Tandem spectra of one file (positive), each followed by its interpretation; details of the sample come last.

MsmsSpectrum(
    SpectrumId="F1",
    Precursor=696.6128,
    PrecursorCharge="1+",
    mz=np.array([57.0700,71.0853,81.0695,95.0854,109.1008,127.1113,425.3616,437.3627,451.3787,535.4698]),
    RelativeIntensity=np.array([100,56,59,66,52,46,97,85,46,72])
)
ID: triacylglycerol; TG 39:1; C42H78O6; [M+NH4]+. It comes off at 1358 s. Energy setting: 30.
Peak formulas, by exact mass: 535.4698 C34H63O4+; 437.3627 C27H49O4+; 425.3616 C26H49O4+; 127.1113 C8H15O+; 109.1008 C8H13+; 95.0854 C7H11+; 81.0695 C6H9+; 71.0853 C5H11+; 57.0700 C4H9+

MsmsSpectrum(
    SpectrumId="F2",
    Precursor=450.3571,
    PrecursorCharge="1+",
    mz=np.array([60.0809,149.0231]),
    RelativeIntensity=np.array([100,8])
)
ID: Ion formula C27H48NO4+; adduct and structure open. It comes off at 1353 s. Energy setting: 30.
Peak formulas, by exact mass: 149.0231 C8H5O3+; 60.0809 C3H10N+

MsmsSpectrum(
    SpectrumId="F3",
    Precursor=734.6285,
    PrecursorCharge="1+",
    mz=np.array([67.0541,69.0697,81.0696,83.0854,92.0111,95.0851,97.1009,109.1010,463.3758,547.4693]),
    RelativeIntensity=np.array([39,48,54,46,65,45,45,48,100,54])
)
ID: Ion C45H84NO6+, likely [M+NH4]+ of C45H80O6; structure open. It comes off at 1355 s. Energy setting: 30.
Peak formulas, by exact mass: 547.4693 C35H63O4+; 463.3758 C29H51O4+; 109.1010 C8H13+; 97.1009 C7H13+; 95.0851 C7H11+; 83.0854 C6H11+; 81.0696 C6H9+; 69.0697 C5H9+; 67.0541 C5H7+

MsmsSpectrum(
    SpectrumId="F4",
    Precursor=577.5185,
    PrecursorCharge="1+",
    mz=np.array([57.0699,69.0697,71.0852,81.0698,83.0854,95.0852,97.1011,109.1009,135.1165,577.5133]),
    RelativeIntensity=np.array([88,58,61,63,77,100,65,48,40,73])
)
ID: Not annotated. It comes off at 1354 s. Energy setting: 30.

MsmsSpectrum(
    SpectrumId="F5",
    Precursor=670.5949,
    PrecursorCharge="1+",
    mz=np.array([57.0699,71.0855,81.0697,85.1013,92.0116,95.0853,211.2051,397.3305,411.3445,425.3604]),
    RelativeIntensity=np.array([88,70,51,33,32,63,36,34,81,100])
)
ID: [M+NH4]+ of TG 37:0, C40H76O6 (rule-based lipid annotation). It comes off at 1357 s. Energy setting: 30.
Peak formulas, by exact mass: 425.3604 C26H49O4+; 411.3445 C25H47O4+; 397.3305 C24H45O4+; 211.2051 C14H27O+; 95.0853 C7H11+; 85.1013 C6H13+; 81.0697 C6H9+; 71.0855 C5H11+; 57.0699 C4H9+

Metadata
Organism or sample type: Mus musculus
Acquired on: Thermo Q Exactive Orbitrap
Preparation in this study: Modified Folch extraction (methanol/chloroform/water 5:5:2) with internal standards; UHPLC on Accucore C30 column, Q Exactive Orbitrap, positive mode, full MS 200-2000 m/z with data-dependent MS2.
Genotype: wild type
Dose: 100 uM
Treatment: odd-chain fatty acid mix (FA 15:0, FA 17:0)
Strain: 3T3-L1
Material: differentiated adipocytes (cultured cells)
Time: 96 h
Data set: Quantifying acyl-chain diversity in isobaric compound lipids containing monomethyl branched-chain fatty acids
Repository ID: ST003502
